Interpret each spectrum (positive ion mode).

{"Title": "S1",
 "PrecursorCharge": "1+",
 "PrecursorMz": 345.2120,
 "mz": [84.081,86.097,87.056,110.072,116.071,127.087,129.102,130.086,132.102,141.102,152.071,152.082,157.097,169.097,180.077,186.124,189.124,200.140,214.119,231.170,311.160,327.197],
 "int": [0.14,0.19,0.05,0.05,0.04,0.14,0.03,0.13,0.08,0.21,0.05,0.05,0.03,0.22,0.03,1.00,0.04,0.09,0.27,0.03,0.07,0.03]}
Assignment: Likely formula C15H28N4O5 ([M+H]+, ion C15H29N4O5+). It comes off at 178 s.
Peak assignments: 84.081: C5H10N+; 86.097: C5H12N+; 87.056: C3H7N2O+; 110.072: C5H8N3+; 116.071: C5H10NO2+; 127.087: C6H11N2O+; 130.086: C6H12NO2+; 132.102: C6H14NO2+; 141.102: C7H13N2O+; 152.071: C8H10NO2+; 152.082: C7H10N3O+; 169.097: C8H13N2O2+; 186.124: C8H16N3O2+; 200.140: C9H18N3O2+; 214.119: C9H16N3O3+

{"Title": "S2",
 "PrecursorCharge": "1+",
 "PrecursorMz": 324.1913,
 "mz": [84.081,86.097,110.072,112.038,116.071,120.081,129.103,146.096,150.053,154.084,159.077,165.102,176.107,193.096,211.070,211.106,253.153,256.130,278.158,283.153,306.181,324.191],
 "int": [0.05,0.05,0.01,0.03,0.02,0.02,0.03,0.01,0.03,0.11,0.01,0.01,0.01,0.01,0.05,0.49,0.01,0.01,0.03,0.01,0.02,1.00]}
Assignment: Likely formula C14H27N3O4 ([M+Na]+, ion C14H27N3NaO4+). It comes off at 178 s.
Peak assignments: 84.081: C5H10N+; 86.097: C5H12N+; 112.038: C3H7NNaO2+; 116.071: C5H10NO2+; 120.081: C8H10N+; 129.103: C6H13N2O+; 150.053: C6H9NNaO2+; 154.084: C6H13NNaO2+; 211.070: C7H12N2NaO4+; 211.106: C8H16N2NaO3+; 324.191: C14H27N3NaO4+ (precursor)

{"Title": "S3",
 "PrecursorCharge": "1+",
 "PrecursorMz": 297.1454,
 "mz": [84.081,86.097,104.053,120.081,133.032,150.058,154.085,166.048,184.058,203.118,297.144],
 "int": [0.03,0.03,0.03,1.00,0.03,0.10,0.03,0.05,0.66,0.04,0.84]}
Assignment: No annotation. It comes off at 186 s.

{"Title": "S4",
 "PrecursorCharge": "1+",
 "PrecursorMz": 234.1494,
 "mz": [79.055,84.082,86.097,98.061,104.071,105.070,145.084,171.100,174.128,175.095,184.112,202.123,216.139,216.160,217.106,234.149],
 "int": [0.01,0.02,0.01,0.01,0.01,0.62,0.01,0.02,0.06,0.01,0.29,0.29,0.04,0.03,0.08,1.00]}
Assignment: Composition C14H20NO2+; not identified further. It comes off at 192 s.
Peak assignments: 105.070: C8H9+; 174.128: C12H16N+ loss of C2H4O2; 184.112: C13H14N+ loss of CH6O2; 202.123: C13H16NO+ loss of CH4O; 216.139: C14H18NO+ loss of H2O; 234.149: C14H20NO2+ (precursor)

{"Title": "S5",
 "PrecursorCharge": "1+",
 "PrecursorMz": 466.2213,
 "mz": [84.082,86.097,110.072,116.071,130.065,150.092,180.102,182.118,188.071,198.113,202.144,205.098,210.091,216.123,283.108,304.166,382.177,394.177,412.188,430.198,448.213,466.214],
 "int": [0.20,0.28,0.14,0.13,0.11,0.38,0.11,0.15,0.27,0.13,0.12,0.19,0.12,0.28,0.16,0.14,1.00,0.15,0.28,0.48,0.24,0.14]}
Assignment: Likely formula C22H31N3O8 ([M+H]+, ion C22H32N3O8+). It comes off at 194 s.
Ranked candidates for C22H31N3O8 [M+H]+: CC(C)C(NCC(=O)C(O)C(O)C(O)CO)C(=O)NC(Cc1c[nH]c2ccccc12)C(=O)O (in silico) (0.08); CC(C)C(NCC1(O)OC(CO)C(O)C1O)C(=O)NC(Cc1c[nH]c2ccccc12)C(=O)O (in silico) (0.05); not listed (0.87)
Peak assignments: 84.082: C5H10N+; 86.097: C5H12N+; 110.072: C5H8N3+; 116.071: C5H10NO2+; 130.065: C9H8N+; 150.092: C9H12NO+; 180.102: C10H14NO2+; 182.118: C10H16NO2+; 188.071: C11H10NO2+; 198.113: C10H16NO3+; 202.144: C10H20NO3+; 205.098: C11H13N2O2+; 210.091: C14H12NO+; 216.123: C10H18NO4+; 304.166: C16H22N3O3+; 382.177: C21H24N3O4+ loss of CH8O4; 394.177: C22H24N3O4+ loss of H8O4; 412.188: C22H26N3O5+ loss of 3 H2O; 430.198: C22H28N3O6+ loss of 2 H2O; 466.214: C22H32N3O8+ (precursor)

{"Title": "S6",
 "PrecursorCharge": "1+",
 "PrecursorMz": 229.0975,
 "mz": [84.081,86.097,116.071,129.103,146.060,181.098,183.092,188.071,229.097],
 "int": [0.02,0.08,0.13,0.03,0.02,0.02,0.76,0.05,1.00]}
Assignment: Tentative composition C13H13N2O2+. It comes off at 195 s.
Ranked candidates for C13H12N2O2 [M+H]+: CC1=NC(C(=O)O)Cc2c1[nH]c1ccccc21 (0.32); not listed (0.68)
Peak assignments: 183.092: C12H11N2+ loss of CH2O2; 188.071: C11H10NO2+ loss of C2H3N; 229.097: C13H13N2O2+ (precursor)

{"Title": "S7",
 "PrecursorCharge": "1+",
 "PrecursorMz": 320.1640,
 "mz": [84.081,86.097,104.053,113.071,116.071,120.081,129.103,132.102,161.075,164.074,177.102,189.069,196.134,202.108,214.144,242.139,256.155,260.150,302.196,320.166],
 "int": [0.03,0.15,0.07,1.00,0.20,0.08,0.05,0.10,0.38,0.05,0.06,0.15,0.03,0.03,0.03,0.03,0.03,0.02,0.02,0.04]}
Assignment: Likely formula C13H25N3O4S ([M+H]+, ion C13H26N3O4S+). Likely class: Carboxylic acids and derivatives. It comes off at 197 s.
Ranked candidates for C13H25N3O4S [M+H]+: Gly-Met-Leu, CSCCC(NC(=O)CN)C(=O)NC(CC(C)C)C(=O)O (0.08); Gly-Met-Ile, CCC(C)C(NC(=O)C(CCSC)NC(=O)CN)C(=O)O (0.05); not listed (0.87)
Peak assignments: 86.097: C5H12N+; 104.053: C4H10NS+; 113.071: C5H9N2O+; 116.071: C5H10NO2+; 120.081: C8H10N+; 129.103: C6H13N2O+; 132.102: C6H14NO2+; 161.075: C6H13N2OS+; 164.074: C6H14NO2S+; 177.102: C10H13N2O+; 189.069: C7H13N2O2S+; 320.166: C13H26N3O4S+ (precursor)

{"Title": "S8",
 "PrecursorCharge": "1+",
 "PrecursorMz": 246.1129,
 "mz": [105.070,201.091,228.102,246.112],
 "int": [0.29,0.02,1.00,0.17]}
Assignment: Composition C14H16NO3+; not identified further. It comes off at 198 s.
Peak assignments: 105.070: C8H9+; 228.102: C14H14NO2+ loss of H2O; 246.112: C14H16NO3+ (precursor)

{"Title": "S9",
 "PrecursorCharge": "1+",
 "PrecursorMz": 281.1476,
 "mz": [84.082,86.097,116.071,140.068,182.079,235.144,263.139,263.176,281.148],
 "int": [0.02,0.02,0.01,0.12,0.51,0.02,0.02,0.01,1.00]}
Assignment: Likely formula C12H22N2O4 ([M+Na]+, ion C12H22N2NaO4+). It comes off at 198 s.
Peak assignments: 84.082: C5H10N+; 140.068: C5H11NNaO2+; 182.079: C7H13NNaO3+ loss of C5H9NO; 281.148: C12H22N2NaO4+ (precursor)

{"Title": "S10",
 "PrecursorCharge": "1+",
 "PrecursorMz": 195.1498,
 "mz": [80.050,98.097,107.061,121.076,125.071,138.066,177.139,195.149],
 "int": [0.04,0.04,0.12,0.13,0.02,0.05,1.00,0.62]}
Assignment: Composition C11H19N2O+; not identified further. Likely class: Pyridines and derivatives. It comes off at 199 s.
Peak assignments: 107.061: C6H7N2+ loss of C5H12O; 121.076: C7H9N2+ loss of C4H10O; 177.139: C11H17N2+ loss of H2O; 195.149: C11H19N2O+ (precursor)

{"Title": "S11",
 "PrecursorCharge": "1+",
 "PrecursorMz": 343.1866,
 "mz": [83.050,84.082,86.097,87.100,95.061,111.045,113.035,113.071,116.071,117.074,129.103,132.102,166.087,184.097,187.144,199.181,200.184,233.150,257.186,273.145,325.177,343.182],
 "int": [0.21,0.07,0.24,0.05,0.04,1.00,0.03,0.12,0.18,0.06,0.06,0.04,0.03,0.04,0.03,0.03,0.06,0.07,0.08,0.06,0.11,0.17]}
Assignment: Likely formula C16H26N2O6 ([M+H]+, ion C16H27N2O6+). It comes off at 203 s.
Peak assignments: 83.050: C5H7O+; 84.082: C5H10N+; 86.097: C5H12N+; 111.045: C6H7O2+; 113.071: C5H9N2O+; 116.071: C5H10NO2+; 129.103: C6H13N2O+; 233.150: C10H21N2O4+; 257.186: C13H25N2O3+ loss of C3H2O3; 273.145: C12H21N2O5+ loss of C4H6O; 325.177: C16H25N2O5+ loss of H2O

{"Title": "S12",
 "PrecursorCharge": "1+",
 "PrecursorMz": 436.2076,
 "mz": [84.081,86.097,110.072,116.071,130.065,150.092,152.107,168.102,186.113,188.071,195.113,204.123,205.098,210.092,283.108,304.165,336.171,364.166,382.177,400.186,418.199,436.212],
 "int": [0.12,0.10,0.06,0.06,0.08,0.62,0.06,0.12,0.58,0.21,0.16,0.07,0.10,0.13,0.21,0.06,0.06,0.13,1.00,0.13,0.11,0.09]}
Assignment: Composition C21H30N3O7+; not identified further. This ion alone may not settle the call. It comes off at 204 s.
Peak assignments: 84.081: C5H10N+; 86.097: C5H12N+; 110.072: C5H8N3+; 116.071: C5H10NO2+; 130.065: C9H8N+; 150.092: C9H12NO+; 152.107: C9H14NO+; 168.102: C9H14NO2+; 186.113: C9H16NO3+; 188.071: C11H10NO2+; 195.113: C10H15N2O2+; 204.123: C9H18NO4+; 205.098: C11H13N2O2+; 210.092: C14H12NO+; 304.165: C16H22N3O3+; 336.171: C20H22N3O2+; 364.166: C21H22N3O3+ loss of H8O4; 382.177: C21H24N3O4+ loss of 3 H2O; 400.186: C21H26N3O5+ loss of 2 H2O; 418.199: C21H28N3O6+ loss of H2O; 436.212: C21H30N3O7+ (precursor)

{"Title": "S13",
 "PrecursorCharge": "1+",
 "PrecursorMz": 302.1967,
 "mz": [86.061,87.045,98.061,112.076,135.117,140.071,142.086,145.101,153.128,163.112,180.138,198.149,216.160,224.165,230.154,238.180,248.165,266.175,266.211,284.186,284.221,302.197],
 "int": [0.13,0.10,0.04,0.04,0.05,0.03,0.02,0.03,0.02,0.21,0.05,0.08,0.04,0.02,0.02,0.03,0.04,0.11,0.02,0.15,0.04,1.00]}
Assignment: Likely formula C15H27NO5 ([M+H]+, ion C15H28NO5+). Likely class: Carboxylic acids and derivatives. It comes off at 204 s.
Peak assignments: 86.061: C4H8NO+; 87.045: C4H7O2+; 98.061: C5H8NO+; 112.076: C6H10NO+; 135.117: C10H15+; 140.071: C7H10NO2+; 142.086: C7H12NO2+; 145.101: C11H13+; 153.128: C10H17O+; 163.112: C11H15O+; 180.138: C11H18NO+; 198.149: C11H20NO2+; 216.160: C11H22NO3+ loss of C4H6O2; 224.165: C13H22NO2+ loss of C2H6O3; 230.154: C15H20NO+ loss of H8O4; 238.180: C14H24NO2+ loss of CH2O2 + H2O; 248.165: C15H22NO2+ loss of 3 H2O; 266.175: C15H24NO3+ loss of 2 H2O; 284.186: C15H26NO4+ loss of H2O; 302.197: C15H28NO5+ (precursor)

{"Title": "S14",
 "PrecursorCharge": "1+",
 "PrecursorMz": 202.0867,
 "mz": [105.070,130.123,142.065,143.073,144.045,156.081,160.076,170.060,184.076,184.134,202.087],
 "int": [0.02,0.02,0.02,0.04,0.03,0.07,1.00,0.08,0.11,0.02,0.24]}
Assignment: Composition C12H12NO2+; not identified further. Likely class: Indoles and derivatives. It comes off at 207 s.
Peak assignments: 156.081: C11H10N+ loss of CH2O2; 160.076: C10H10NO+ loss of C2H2O; 170.060: C11H8NO+ loss of CH4O; 184.076: C12H10NO+ loss of H2O; 202.087: C12H12NO2+ (precursor)

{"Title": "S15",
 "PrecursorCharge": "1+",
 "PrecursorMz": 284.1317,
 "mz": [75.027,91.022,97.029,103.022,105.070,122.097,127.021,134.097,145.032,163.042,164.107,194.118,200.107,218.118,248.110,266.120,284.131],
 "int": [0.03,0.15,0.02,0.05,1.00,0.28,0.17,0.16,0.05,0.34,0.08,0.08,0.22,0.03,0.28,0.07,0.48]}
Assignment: Likely formula C14H21NO3S ([M+H]+, ion C14H22NO3S+). It comes off at 209 s.
Peak assignments: 91.022: C3H7OS+; 103.022: C4H7OS+; 105.070: C8H9+; 122.097: C8H12N+; 127.021: C6H7OS+; 134.097: C9H12N+; 145.032: C6H9O2S+; 163.042: C6H11O3S+; 164.107: C10H14NO+; 194.118: C11H16NO2+ loss of C3H6OS; 200.107: C13H14NO+ loss of CH8O2S; 248.110: C14H18NOS+ loss of 2 H2O; 284.131: C14H22NO3S+ (precursor)

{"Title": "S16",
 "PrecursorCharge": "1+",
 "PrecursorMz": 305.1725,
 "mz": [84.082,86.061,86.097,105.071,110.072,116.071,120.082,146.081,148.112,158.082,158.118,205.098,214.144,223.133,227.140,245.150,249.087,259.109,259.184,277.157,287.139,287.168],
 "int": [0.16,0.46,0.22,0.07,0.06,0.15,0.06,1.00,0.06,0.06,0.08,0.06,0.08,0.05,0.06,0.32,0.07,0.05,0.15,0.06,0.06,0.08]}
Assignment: Likely formula C13H24N2O6 ([M+H]+, ion C13H25N2O6+). Likely class: Carboxylic acids and derivatives. It comes off at 210 s.
Peak assignments: 84.082: C5H10N+; 86.061: C4H8NO+; 86.097: C5H12N+; 105.071: C8H9+; 116.071: C5H10NO2+; 120.082: C8H10N+; 146.081: C6H12NO3+; 148.112: C10H14N+; 158.082: C7H12NO3+; 158.118: C8H16NO2+; 205.098: C11H13N2O2+; 214.144: C11H20NO3+ loss of C2H5NO3; 227.140: C11H19N2O3+ loss of C2H6O3; 245.150: C11H21N2O4+ loss of C2H4O2

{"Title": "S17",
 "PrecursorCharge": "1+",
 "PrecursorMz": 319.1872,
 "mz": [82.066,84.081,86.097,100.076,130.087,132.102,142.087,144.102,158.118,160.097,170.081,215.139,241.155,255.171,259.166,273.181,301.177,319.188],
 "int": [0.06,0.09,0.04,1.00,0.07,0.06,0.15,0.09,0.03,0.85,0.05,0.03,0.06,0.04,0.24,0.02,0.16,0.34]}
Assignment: Composition C14H27N2O6+; not identified further. Likely class: Carboxylic acids and derivatives. It comes off at 211 s.
Peak assignments: 82.066: C5H8N+; 84.081: C5H10N+; 86.097: C5H12N+; 100.076: C5H10NO+; 130.087: C6H12NO2+; 132.102: C6H14NO2+; 142.087: C7H12NO2+; 144.102: C7H14NO2+; 160.097: C7H14NO3+; 170.081: C8H12NO3+; 241.155: C12H21N2O3+ loss of C2H6O3; 259.166: C12H23N2O4+ loss of C2H4O2; 301.177: C14H25N2O5+ loss of H2O; 319.188: C14H27N2O6+ (precursor)

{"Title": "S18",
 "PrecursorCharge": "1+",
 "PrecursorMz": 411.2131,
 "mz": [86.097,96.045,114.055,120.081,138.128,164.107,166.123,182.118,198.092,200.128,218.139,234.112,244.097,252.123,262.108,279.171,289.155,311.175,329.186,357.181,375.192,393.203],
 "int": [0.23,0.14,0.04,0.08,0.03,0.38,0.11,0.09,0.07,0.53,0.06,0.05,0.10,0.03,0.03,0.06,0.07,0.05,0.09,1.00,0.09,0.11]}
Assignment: Likely formula C20H30N2O7 ([M+H]+, ion C20H31N2O7+). Likely class: Carboxylic acids and derivatives. It comes off at 214 s.
Peak assignments: 86.097: C5H12N+; 96.045: C5H6NO+; 120.081: C8H10N+; 164.107: C10H14NO+; 166.123: C10H16NO+; 182.118: C10H16NO2+; 198.092: C13H12NO+; 200.128: C10H18NO3+; 218.139: C10H20NO4+; 234.112: C13H16NO3+; 279.171: C15H23N2O3+; 289.155: C16H21N2O3+; 311.175: C19H23N2O2+; 329.186: C19H25N2O3+ loss of CH6O4; 357.181: C20H25N2O4+ loss of 3 H2O; 375.192: C20H27N2O5+ loss of 2 H2O; 393.203: C20H29N2O6+ loss of H2O

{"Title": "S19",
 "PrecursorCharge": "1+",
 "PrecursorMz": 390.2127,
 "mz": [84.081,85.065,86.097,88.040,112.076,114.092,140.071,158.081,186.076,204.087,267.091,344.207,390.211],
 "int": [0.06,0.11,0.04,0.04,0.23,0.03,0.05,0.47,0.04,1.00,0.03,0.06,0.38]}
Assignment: Composition C18H32NO8+; not identified further. Likely class: Carboxylic acids and derivatives. It comes off at 215 s.
Peak assignments: 84.081: C5H10N+; 85.065: C5H9O+; 112.076: C6H10NO+; 140.071: C7H10NO2+; 158.081: C7H12NO3+; 186.076: C8H12NO4+; 204.087: C8H14NO5+; 344.207: C17H30NO6+ loss of CH2O2; 390.211: C18H32NO8+ (precursor)

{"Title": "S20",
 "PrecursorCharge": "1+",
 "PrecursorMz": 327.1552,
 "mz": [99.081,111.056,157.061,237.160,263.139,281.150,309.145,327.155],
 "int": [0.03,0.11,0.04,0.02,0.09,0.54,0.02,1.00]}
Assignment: Likely formula C15H22N2O6 ([M+H]+, ion C15H23N2O6+). It comes off at 215 s.
Peak assignments: 99.081: C6H11O+; 111.056: C5H7N2O+; 157.061: C6H9N2O3+; 263.139: C14H19N2O3+ loss of CH2O2 + H2O; 281.150: C14H21N2O4+ loss of CH2O2; 327.155: C15H23N2O6+ (precursor)

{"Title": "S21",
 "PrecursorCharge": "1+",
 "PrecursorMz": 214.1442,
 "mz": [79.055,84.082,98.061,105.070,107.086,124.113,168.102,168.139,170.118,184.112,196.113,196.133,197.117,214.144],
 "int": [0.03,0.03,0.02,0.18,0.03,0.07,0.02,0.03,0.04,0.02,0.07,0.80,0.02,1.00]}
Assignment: Composition C11H20NO3+; not identified further. It comes off at 216 s.
Peak assignments: 105.070: C8H9+; 124.113: C8H14N+ loss of C3H6O3; 168.139: C10H18NO+ loss of CH2O2; 170.118: C9H16NO2+ loss of C2H4O; 196.133: C11H18NO2+ loss of H2O; 214.144: C11H20NO3+ (precursor)

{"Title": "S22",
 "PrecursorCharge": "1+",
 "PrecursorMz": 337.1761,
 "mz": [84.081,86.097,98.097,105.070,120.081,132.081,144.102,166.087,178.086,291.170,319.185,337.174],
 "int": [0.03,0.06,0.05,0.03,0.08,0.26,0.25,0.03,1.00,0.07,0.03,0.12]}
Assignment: Likely formula C17H24N2O5 ([M+H]+, ion C17H25N2O5+). Likely class: Carboxylic acids and derivatives. It comes off at 218 s.
Ranked candidates for C17H24N2O5 [M+H]+: CC(C)CC(NC(=O)C(Cc1ccccc1)NCC(=O)O)C(=O)O (0.23); CCC(C)C(NC(=O)C(Cc1ccccc1)NCC(=O)O)C(=O)O (in silico) (0.09); not listed (0.68)
Peak assignments: 86.097: C5H12N+; 98.097: C6H12N+; 120.081: C8H10N+; 132.081: C9H10N+; 144.102: C7H14NO2+; 178.086: C10H12NO2+; 291.170: C16H23N2O3+ loss of CH2O2; 337.174: C17H25N2O5+ (precursor)

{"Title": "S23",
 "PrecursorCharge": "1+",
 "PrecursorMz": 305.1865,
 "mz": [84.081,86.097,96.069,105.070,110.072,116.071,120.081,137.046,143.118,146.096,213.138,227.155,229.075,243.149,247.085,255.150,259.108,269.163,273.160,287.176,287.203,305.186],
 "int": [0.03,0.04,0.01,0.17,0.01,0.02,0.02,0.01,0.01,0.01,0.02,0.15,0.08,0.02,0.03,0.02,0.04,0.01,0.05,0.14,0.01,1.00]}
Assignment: Level 4: C17H24N2O3 | [M+H]+. It comes off at 222 s.
Peak assignments: 84.081: C5H10N+; 86.097: C5H12N+; 105.070: C8H9+; 116.071: C5H10NO2+; 120.081: C8H10N+; 143.118: C7H15N2O+; 146.096: C10H12N+; 213.138: C14H17N2+ loss of C3H8O3; 227.155: C15H19N2+ loss of C2H6O3; 243.149: C15H19N2O+ loss of C2H6O2; 255.150: C16H19N2O+ loss of CH6O2; 273.160: C16H21N2O2+ loss of CH4O; 287.176: C17H23N2O2+ loss of H2O; 305.186: C17H25N2O3+ (precursor)

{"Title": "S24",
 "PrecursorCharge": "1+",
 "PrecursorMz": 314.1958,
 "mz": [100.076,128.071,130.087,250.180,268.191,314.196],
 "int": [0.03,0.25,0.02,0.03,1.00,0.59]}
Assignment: Likely formula C16H27NO5 ([M+H]+, ion C16H28NO5+). It comes off at 225 s.
Peak assignments: 128.071: C6H10NO2+; 268.191: C15H26NO3+ loss of CH2O2; 314.196: C16H28NO5+ (precursor)

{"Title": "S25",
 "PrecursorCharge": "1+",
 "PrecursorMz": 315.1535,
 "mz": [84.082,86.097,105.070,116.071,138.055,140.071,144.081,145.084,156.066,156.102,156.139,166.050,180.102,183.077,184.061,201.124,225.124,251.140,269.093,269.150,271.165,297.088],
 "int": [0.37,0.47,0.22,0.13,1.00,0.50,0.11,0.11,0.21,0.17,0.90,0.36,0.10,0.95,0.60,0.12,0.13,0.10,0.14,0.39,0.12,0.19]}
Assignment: Composition C14H23N2O6+; not identified further. Likely class: Carboxylic acids and derivatives. It comes off at 232 s.
Peak assignments: 84.082: C5H10N+; 86.097: C5H12N+; 105.070: C8H9+; 116.071: C5H10NO2+; 138.055: C7H8NO2+; 140.071: C7H10NO2+; 144.081: C10H10N+; 156.066: C7H10NO3+; 156.102: C8H14NO2+; 156.139: C9H18NO+; 166.050: C8H8NO3+; 180.102: C10H14NO2+; 183.077: C8H11N2O3+; 184.061: C8H10NO4+; 201.124: C9H17N2O3+; 225.124: C11H17N2O3+ loss of C3H6O3; 251.140: C13H19N2O3+ loss of CH2O2 + H2O; 269.150: C13H21N2O4+ loss of CH2O2; 271.165: C13H23N2O4+ loss of CO2

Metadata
Organism or sample type: Mus musculus
Acquired on: Q Exactive
Study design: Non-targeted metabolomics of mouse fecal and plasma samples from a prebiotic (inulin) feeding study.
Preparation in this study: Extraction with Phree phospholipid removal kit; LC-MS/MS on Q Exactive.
Treatment: inulin prebiotic
Material: feces
Extract: Phree phospholipid removal kit
Dataset: Plasma and Fecal Samples
